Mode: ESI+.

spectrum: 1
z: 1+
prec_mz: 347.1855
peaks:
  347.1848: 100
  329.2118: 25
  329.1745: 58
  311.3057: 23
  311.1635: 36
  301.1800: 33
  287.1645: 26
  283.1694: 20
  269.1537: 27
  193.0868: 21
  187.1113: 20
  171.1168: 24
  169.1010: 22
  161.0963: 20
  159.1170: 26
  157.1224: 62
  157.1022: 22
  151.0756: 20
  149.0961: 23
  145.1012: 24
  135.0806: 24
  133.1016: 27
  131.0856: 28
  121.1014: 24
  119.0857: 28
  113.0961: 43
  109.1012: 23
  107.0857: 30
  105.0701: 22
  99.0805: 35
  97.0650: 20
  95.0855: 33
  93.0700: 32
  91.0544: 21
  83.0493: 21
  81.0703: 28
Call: Ion formula C20H27O5+; adduct and structure open. Estimated probability 0.99. It comes off at 8.9 min.
Peaks: 81.0703 = C6H9+; 83.0493 = C5H7O+; 91.0544 = C7H7+; 93.0700 = C7H9+; 95.0855 = C7H11+; 97.0650 = C6H9O+; 99.0805 = C6H11O+; 105.0701 = C8H9+; 107.0857 = C8H11+; 109.1012 = C8H13+; 113.0961 = C7H13O+; 119.0857 = C9H11+; 131.0856 = C10H11+; 135.0806 = C9H11O+; 149.0961 = C10H13O+; 151.0756 = C9H11O2+; 157.1022 = C12H13+; 157.1224 = C9H17O2+; 159.1170 = C12H15+; 161.0963 = C11H13O+; 169.1010 = C13H13+; 171.1168 = C13H15+; 187.1113 = C13H15O+; 193.0868 = C11H13O3+; 269.1537 = C18H21O2+; 283.1694 = C19H23O2+; 287.1645 = C18H23O3+; 301.1800 = C19H25O3+; 311.1635 = C20H23O3+; 329.1745 = C20H25O4+; 347.1848 = C20H27O5+ precursor

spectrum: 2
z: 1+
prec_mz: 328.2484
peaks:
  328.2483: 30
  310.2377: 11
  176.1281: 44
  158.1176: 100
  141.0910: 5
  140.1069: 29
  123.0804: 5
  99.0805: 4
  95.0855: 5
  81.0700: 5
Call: Level 3: C18H33NO4 | [M+H]+ | C1CCCCCC(C)OC(=O)CC(O)C(CC(C)C)NC(=O)C1 or isomer. It comes off at 8.8 min.
Peaks: 123.0804 = C8H11O+; 140.1069 = C8H14NO+; 158.1176 = C8H16NO2+; 176.1281 = C8H18NO3+; 310.2377 = C18H32NO3+; 328.2483 = C18H34NO4+ precursor

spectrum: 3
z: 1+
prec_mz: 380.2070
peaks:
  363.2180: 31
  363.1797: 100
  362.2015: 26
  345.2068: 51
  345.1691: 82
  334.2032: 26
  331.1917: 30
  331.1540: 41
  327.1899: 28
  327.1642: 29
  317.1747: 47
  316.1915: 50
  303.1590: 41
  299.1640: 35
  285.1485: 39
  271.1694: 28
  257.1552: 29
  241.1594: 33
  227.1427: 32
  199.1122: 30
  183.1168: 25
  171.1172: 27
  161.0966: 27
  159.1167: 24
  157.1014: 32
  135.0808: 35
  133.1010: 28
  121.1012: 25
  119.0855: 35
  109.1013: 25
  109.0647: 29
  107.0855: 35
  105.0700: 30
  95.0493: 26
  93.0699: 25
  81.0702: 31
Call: Ion formula C20H30NO6+; adduct and structure open. Estimated probability 1.00. It comes off at 8.7 min.
Peaks: 81.0702 = C6H9+; 93.0699 = C7H9+; 95.0493 = C6H7O+; 105.0700 = C8H9+; 107.0855 = C8H11+; 109.0647 = C7H9O+; 109.1013 = C8H13+; 119.0855 = C9H11+; 135.0808 = C9H11O+; 157.1014 = C12H13+; 159.1167 = C12H15+; 161.0966 = C11H13O+; 171.1172 = C13H15+; 183.1168 = C14H15+; 199.1122 = C14H15O+; 227.1427 = C16H19O+; 241.1594 = C17H21O+; 271.1694 = C18H23O2+; 285.1485 = C18H21O3+; 299.1640 = C19H23O3+; 303.1590 = C18H23O4+; 316.1915 = C19H26NO3+; 317.1747 = C19H25O4+; 331.1540 = C19H23O5+; 345.1691 = C20H25O5+; 363.1797 = C20H27O6+

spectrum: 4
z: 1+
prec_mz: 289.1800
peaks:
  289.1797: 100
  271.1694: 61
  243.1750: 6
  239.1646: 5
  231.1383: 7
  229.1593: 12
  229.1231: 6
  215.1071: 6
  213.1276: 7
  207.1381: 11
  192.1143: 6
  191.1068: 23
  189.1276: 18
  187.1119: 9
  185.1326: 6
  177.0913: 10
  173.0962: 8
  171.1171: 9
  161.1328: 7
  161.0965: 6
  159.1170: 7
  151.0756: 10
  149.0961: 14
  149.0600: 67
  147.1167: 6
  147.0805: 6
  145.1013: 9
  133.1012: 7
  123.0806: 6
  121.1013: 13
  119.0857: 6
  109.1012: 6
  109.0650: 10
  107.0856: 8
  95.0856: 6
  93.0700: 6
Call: C18H25O3+; most likely C18H24O3 as [M+H]+. No structure assigned. Estimated probability 0.88. It comes off at 8.9 min.
Peaks: 93.0700 = C7H9+; 95.0856 = C7H11+; 107.0856 = C8H11+; 109.0650 = C7H9O+; 109.1012 = C8H13+; 119.0857 = C9H11+; 123.0806 = C8H11O+; 147.0805 = C10H11O+; 147.1167 = C11H15+; 149.0600 = C9H9O2+; 149.0961 = C10H13O+; 151.0756 = C9H11O2+; 159.1170 = C12H15+; 161.0965 = C11H13O+; 161.1328 = C12H17+; 171.1171 = C13H15+; 173.0962 = C12H13O+; 177.0913 = C11H13O2+; 185.1326 = C14H17+; 187.1119 = C13H15O+; 189.1276 = C13H17O+; 191.1068 = C12H15O2+; 207.1381 = C13H19O2+; 213.1276 = C15H17O+; 215.1071 = C14H15O2+; 229.1231 = C15H17O2+; 229.1593 = C16H21O+; 231.1383 = C15H19O2+; 239.1646 = C14H23O3+; 243.1750 = C17H23O+; 271.1694 = C18H23O2+; 289.1797 = C18H25O3+ precursor

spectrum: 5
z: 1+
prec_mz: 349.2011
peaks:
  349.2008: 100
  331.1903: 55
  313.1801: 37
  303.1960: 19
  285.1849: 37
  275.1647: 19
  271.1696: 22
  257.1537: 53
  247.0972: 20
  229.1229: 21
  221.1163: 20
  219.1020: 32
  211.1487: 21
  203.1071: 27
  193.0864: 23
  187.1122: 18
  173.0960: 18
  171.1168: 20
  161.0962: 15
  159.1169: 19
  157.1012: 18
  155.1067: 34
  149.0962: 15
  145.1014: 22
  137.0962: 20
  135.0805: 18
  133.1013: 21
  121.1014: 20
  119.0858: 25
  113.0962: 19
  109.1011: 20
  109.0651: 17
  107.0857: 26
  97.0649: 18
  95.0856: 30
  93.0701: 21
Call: C20H29O5+; most likely C20H28O5 as [M+H]+. No structure assigned. Estimated probability 0.87. It comes off at 8.7 min.
Peaks: 93.0701 = C7H9+; 95.0856 = C7H11+; 97.0649 = C6H9O+; 107.0857 = C8H11+; 109.0651 = C7H9O+; 109.1011 = C8H13+; 113.0962 = C7H13O+; 119.0858 = C9H11+; 135.0805 = C9H11O+; 137.0962 = C9H13O+; 149.0962 = C10H13O+; 155.1067 = C9H15O2+; 157.1012 = C12H13+; 159.1169 = C12H15+; 161.0962 = C11H13O+; 171.1168 = C13H15+; 173.0960 = C12H13O+; 187.1122 = C13H15O+; 193.0864 = C11H13O3+; 203.1071 = C13H15O2+; 211.1487 = C16H19+; 219.1020 = C13H15O3+; 229.1229 = C15H17O2+; 247.0972 = C14H15O4+; 257.1537 = C17H21O2+; 271.1696 = C18H23O2+; 275.1647 = C17H23O3+; 285.1849 = C19H25O2+; 303.1960 = C19H27O3+; 313.1801 = C20H25O3+; 331.1903 = C20H27O4+; 349.2008 = C20H29O5+ precursor

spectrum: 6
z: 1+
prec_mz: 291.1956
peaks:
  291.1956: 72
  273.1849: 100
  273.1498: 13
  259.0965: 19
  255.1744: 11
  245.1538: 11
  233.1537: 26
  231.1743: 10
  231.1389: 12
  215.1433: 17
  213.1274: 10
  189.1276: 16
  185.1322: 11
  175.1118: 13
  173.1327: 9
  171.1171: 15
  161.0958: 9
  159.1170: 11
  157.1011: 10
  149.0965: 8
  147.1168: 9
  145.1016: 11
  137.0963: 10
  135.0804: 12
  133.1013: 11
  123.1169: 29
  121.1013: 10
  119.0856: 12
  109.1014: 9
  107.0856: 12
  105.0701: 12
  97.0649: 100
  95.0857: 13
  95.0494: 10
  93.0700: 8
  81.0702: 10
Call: Ion formula C18H27O3+; adduct and structure open. Estimated probability 1.00. It comes off at 8.8 min.
Peaks: 81.0702 = C6H9+; 93.0700 = C7H9+; 95.0494 = C6H7O+; 95.0857 = C7H11+; 97.0649 = C6H9O+; 105.0701 = C8H9+; 107.0856 = C8H11+; 109.1014 = C8H13+; 119.0856 = C9H11+; 123.1169 = C9H15+; 135.0804 = C9H11O+; 137.0963 = C9H13O+; 147.1168 = C11H15+; 149.0965 = C10H13O+; 157.1011 = C12H13+; 159.1170 = C12H15+; 161.0958 = C11H13O+; 171.1171 = C13H15+; 173.1327 = C13H17+; 175.1118 = C12H15O+; 185.1322 = C14H17+; 189.1276 = C13H17O+; 213.1274 = C15H17O+; 215.1433 = C15H19O+; 231.1389 = C15H19O2+; 231.1743 = C16H23O+; 233.1537 = C15H21O2+; 245.1538 = C16H21O2+; 255.1744 = C18H23O+; 273.1849 = C18H25O2+; 291.1956 = C18H27O3+ precursor

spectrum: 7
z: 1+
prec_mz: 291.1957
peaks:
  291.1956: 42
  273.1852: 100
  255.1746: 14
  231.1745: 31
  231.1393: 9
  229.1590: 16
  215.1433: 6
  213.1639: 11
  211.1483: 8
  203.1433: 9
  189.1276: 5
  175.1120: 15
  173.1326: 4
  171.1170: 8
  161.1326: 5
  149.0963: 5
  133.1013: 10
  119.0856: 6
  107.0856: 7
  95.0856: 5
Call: C18H27O3+; most likely C18H26O3 as [M+H]+. No structure assigned. Estimated probability 0.97. It comes off at 9.0 min.
Peaks: 95.0856 = C7H11+; 107.0856 = C8H11+; 119.0856 = C9H11+; 149.0963 = C10H13O+; 161.1326 = C12H17+; 171.1170 = C13H15+; 173.1326 = C13H17+; 175.1120 = C12H15O+; 189.1276 = C13H17O+; 203.1433 = C14H19O+; 211.1483 = C16H19+; 213.1639 = C16H21+; 215.1433 = C15H19O+; 229.1590 = C16H21O+; 231.1745 = C16H23O+; 255.1746 = C18H23O+; 273.1852 = C18H25O2+; 291.1956 = C18H27O3+ precursor

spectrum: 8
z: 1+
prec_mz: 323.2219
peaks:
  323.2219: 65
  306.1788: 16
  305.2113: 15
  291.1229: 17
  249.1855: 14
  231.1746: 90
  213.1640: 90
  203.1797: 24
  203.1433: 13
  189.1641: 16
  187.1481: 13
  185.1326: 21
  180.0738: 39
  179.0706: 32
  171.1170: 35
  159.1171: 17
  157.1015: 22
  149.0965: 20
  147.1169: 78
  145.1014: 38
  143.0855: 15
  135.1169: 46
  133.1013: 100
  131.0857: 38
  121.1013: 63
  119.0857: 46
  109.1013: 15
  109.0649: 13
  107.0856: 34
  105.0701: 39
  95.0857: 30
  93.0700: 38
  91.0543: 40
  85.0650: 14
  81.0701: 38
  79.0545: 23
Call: Ion formula C19H31O4+; adduct and structure open. Estimated probability 1.00. It comes off at 9.0 min.
Peaks: 79.0545 = C6H7+; 81.0701 = C6H9+; 85.0650 = C5H9O+; 91.0543 = C7H7+; 93.0700 = C7H9+; 95.0857 = C7H11+; 105.0701 = C8H9+; 107.0856 = C8H11+; 109.0649 = C7H9O+; 109.1013 = C8H13+; 119.0857 = C9H11+; 131.0857 = C10H11+; 135.1169 = C10H15+; 143.0855 = C11H11+; 147.1169 = C11H15+; 149.0965 = C10H13O+; 157.1015 = C12H13+; 159.1171 = C12H15+; 171.1170 = C13H15+; 179.0706 = C10H11O3+; 187.1481 = C14H19+; 189.1641 = C14H21+; 203.1433 = C14H19O+; 203.1797 = C15H23+; 213.1640 = C16H21+; 231.1746 = C16H23O+; 249.1855 = C16H25O2+; 305.2113 = C19H29O3+; 323.2219 = C19H31O4+ precursor

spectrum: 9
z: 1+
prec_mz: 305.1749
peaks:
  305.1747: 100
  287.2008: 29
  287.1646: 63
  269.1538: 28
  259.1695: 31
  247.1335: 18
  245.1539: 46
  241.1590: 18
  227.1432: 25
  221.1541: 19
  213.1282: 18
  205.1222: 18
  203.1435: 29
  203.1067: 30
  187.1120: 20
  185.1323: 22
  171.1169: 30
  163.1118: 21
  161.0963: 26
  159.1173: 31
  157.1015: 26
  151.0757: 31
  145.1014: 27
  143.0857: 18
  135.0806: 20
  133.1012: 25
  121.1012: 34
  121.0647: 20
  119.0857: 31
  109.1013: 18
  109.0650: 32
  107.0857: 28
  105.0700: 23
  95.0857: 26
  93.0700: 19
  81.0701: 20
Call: Ion formula C18H25O4+; adduct and structure open. Estimated probability 1.00. It comes off at 9.0 min.
Peaks: 81.0701 = C6H9+; 93.0700 = C7H9+; 95.0857 = C7H11+; 105.0700 = C8H9+; 107.0857 = C8H11+; 109.0650 = C7H9O+; 109.1013 = C8H13+; 119.0857 = C9H11+; 121.0647 = C8H9O+; 135.0806 = C9H11O+; 143.0857 = C11H11+; 151.0757 = C9H11O2+; 157.1015 = C12H13+; 159.1173 = C12H15+; 161.0963 = C11H13O+; 163.1118 = C11H15O+; 171.1169 = C13H15+; 185.1323 = C14H17+; 187.1120 = C13H15O+; 203.1067 = C13H15O2+; 203.1435 = C14H19O+; 205.1222 = C13H17O2+; 213.1282 = C15H17O+; 221.1541 = C14H21O2+; 227.1432 = C16H19O+; 241.1590 = C17H21O+; 245.1539 = C16H21O2+; 247.1335 = C15H19O3+; 259.1695 = C17H23O2+; 269.1538 = C18H21O2+; 287.1646 = C18H23O3+; 305.1747 = C18H25O4+ precursor

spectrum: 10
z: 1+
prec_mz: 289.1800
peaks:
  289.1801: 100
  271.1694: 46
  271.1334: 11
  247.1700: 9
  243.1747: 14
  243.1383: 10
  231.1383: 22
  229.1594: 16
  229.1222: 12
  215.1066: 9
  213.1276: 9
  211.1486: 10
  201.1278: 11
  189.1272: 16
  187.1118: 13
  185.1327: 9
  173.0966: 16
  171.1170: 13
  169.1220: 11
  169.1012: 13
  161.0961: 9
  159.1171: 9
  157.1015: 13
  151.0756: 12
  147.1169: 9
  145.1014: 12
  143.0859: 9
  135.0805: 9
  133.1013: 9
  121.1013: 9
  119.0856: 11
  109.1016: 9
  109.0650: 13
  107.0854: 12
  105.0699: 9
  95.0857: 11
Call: Ion formula C18H25O3+; adduct and structure open. Estimated probability 1.00. It comes off at 8.8 min.
Peaks: 95.0857 = C7H11+; 105.0699 = C8H9+; 107.0854 = C8H11+; 109.0650 = C7H9O+; 109.1016 = C8H13+; 119.0856 = C9H11+; 135.0805 = C9H11O+; 143.0859 = C11H11+; 147.1169 = C11H15+; 151.0756 = C9H11O2+; 157.1015 = C12H13+; 159.1171 = C12H15+; 161.0961 = C11H13O+; 169.1012 = C13H13+; 169.1220 = C10H17O2+; 171.1170 = C13H15+; 173.0966 = C12H13O+; 185.1327 = C14H17+; 187.1118 = C13H15O+; 189.1272 = C13H17O+; 201.1278 = C14H17O+; 211.1486 = C16H19+; 213.1276 = C15H17O+; 215.1066 = C14H15O2+; 229.1222 = C15H17O2+; 229.1594 = C16H21O+; 231.1383 = C15H19O2+; 243.1383 = C16H19O2+; 243.1747 = C17H23O+; 247.1700 = C16H23O2+; 271.1694 = C18H23O2+; 289.1801 = C18H25O3+ precursor

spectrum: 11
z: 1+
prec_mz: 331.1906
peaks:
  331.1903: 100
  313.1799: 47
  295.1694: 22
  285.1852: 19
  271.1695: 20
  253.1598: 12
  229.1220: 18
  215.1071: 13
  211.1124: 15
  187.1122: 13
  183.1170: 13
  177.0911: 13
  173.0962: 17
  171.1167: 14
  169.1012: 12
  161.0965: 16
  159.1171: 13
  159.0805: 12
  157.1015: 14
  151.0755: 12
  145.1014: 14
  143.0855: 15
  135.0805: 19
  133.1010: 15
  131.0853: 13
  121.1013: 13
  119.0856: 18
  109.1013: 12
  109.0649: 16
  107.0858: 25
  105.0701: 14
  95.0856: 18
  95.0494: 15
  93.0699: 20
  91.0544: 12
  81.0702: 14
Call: Ion formula C20H27O4+; adduct and structure open. Estimated probability 1.00. It comes off at 8.8 min.
Peaks: 81.0702 = C6H9+; 91.0544 = C7H7+; 93.0699 = C7H9+; 95.0494 = C6H7O+; 95.0856 = C7H11+; 105.0701 = C8H9+; 107.0858 = C8H11+; 109.0649 = C7H9O+; 109.1013 = C8H13+; 119.0856 = C9H11+; 131.0853 = C10H11+; 135.0805 = C9H11O+; 143.0855 = C11H11+; 151.0755 = C9H11O2+; 157.1015 = C12H13+; 159.0805 = C11H11O+; 159.1171 = C12H15+; 161.0965 = C11H13O+; 169.1012 = C13H13+; 171.1167 = C13H15+; 173.0962 = C12H13O+; 177.0911 = C11H13O2+; 183.1170 = C14H15+; 187.1122 = C13H15O+; 211.1124 = C15H15O+; 215.1071 = C14H15O2+; 229.1220 = C15H17O2+; 253.1598 = C18H21O+; 271.1695 = C18H23O2+; 285.1852 = C19H25O2+; 295.1694 = C20H23O2+; 313.1799 = C20H25O3+; 331.1903 = C20H27O4+ precursor

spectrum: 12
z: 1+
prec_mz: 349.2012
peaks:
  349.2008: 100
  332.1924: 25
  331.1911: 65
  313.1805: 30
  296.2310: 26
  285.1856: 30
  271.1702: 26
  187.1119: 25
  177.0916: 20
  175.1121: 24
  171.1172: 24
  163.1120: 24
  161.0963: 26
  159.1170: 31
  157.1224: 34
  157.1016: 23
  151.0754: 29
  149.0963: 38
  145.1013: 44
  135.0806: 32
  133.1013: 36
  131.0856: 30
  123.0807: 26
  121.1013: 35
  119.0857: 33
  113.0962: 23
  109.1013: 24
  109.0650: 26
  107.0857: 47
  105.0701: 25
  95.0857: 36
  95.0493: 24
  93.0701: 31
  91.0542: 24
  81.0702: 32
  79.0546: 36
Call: Ion formula C20H29O5+; adduct and structure open. Estimated probability 1.00. It comes off at 8.9 min.
Peaks: 79.0546 = C6H7+; 81.0702 = C6H9+; 91.0542 = C7H7+; 93.0701 = C7H9+; 95.0493 = C6H7O+; 95.0857 = C7H11+; 105.0701 = C8H9+; 107.0857 = C8H11+; 109.0650 = C7H9O+; 109.1013 = C8H13+; 113.0962 = C7H13O+; 119.0857 = C9H11+; 123.0807 = C8H11O+; 131.0856 = C10H11+; 135.0806 = C9H11O+; 149.0963 = C10H13O+; 151.0754 = C9H11O2+; 157.1016 = C12H13+; 157.1224 = C9H17O2+; 159.1170 = C12H15+; 161.0963 = C11H13O+; 163.1120 = C11H15O+; 171.1172 = C13H15+; 175.1121 = C12H15O+; 177.0916 = C11H13O2+; 187.1119 = C13H15O+; 271.1702 = C18H23O2+; 285.1856 = C19H25O2+; 313.1805 = C20H25O3+; 331.1911 = C20H27O4+; 349.2008 = C20H29O5+ precursor

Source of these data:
Source given for the study: Ocean Environmental Samples
Acquired on: Q Exactive
Study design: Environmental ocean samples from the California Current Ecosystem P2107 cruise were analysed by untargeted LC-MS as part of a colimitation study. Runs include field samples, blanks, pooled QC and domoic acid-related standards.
Method: Q Exactive
Dataset: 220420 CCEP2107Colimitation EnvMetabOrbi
